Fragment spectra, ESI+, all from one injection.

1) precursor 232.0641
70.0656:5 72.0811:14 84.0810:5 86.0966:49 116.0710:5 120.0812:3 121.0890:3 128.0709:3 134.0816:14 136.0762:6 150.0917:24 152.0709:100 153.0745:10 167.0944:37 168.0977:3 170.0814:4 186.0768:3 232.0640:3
Formula C9H13NO4S ([M+H]+), rings plus double bonds: 4. No structure assigned. Observed at 0.4 min.
Peaks: 232.0640 C9H14NO4S+ precursor; 170.0814 C8H12NO3+ loss of CH2OS; 167.0944 C9H13NO2+•; 152.0709 C8H10NO2+ loss of CH4O2S; 150.0917 C9H12NO+ loss of H2O3S; 136.0762 C8H10NO+ loss of CH4O3S; 134.0816 C5H12NO3+ loss of C4H2OS; 116.0710 C5H10NO2+; 86.0966 C5H12N+; 84.0810 C5H10N+; 72.0811 C4H10N+; 70.0656 C4H8N+

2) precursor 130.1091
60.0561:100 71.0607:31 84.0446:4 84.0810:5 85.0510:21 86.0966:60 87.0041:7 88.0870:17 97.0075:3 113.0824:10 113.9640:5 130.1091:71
Ion C4H12N5+, likely [M+H]+ of C4H11N5; structure open. Observed at 0.4 min.
Peaks: 130.1091 C4H12N5+ precursor; 113.0824 C4H9N4+ loss of NH3; 88.0870 C3H10N3+ loss of CH2N2; 71.0607 C3H7N2+ loss of CH5N3

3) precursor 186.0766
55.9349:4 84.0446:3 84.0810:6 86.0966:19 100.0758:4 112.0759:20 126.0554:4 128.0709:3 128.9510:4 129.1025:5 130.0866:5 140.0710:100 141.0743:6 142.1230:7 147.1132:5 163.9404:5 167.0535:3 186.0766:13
Ion formula C8H12NO4+; adduct and structure open. Observed at 0.4 min.
Chance of each structure for C8H11NO4 [M+H]+: 1-(2-oxopropanoyl)pyrrolidine-2-carboxylic acid, CC(=O)C(=O)N1CCCC1C(=O)O 23%; not listed 77%
Peaks: 186.0766 C8H12NO4+ precursor; 140.0710 C7H10NO2+ loss of CH2O2; 130.0866 C6H12NO2+ loss of C2O2; 112.0759 C6H10NO+ loss of C2H2O3; 100.0758 C5H10NO+ loss of C3H2O3; 86.0966 C5H12N+ loss of C3O4; 84.0810 C5H10N+

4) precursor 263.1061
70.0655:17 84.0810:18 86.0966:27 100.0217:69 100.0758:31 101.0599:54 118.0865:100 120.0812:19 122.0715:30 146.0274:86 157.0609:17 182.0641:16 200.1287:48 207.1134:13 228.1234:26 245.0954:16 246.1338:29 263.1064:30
Formula C10H18N2O4S ([M+H]+), rings plus double bonds: 3. No structure assigned. Observed at 0.4 min.
Peaks: 263.1064 C10H19N2O4S+ precursor; 245.0954 C10H17N2O3S+ loss of H2O; 200.1287 C10H18NO3+ loss of HNOS; 182.0641 C9H12NOS+ loss of CH7NO3; 157.0609 C6H9N2O3+; 146.0274 C5H8NO2S+; 120.0812 C8H10N+; 118.0865 C5H12NO2+; 101.0599 C5H9O2+; 100.0758 C5H10NO+; 100.0217 C4H6NS+; 86.0966 C5H12N+; 84.0810 C5H10N+; 70.0655 C4H8N+

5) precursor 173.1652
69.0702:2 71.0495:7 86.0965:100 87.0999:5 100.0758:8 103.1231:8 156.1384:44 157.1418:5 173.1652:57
Ion C9H21N2O+, likely [M+H]+ of C9H20N2O; structure open. Observed at 0.5 min.
Chance of each structure for C9H20N2O [M+H]+: N-(5-aminopentyl)butanamide, CCCC(=O)NCCCCCN (in silico) 11%; N-(5-aminopentyl)-2-methylpropanamide, CC(C)C(=O)NCCCCCN 5%; not listed 84%
Peaks: 173.1652 C9H21N2O+ precursor; 156.1384 C9H18NO+ loss of NH3; 103.1231 C5H15N2+ loss of C4H6O; 100.0758 C5H10NO+ loss of C4H11N; 86.0965 C5H12N+ loss of C4H9NO; 71.0495 C4H7O+

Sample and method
Organism or sample type: Homo sapiens
Instrument: Q Exactive
Preparation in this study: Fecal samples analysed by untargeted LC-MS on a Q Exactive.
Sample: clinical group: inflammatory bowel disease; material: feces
Study: IBD Stool Samples Metabolomics
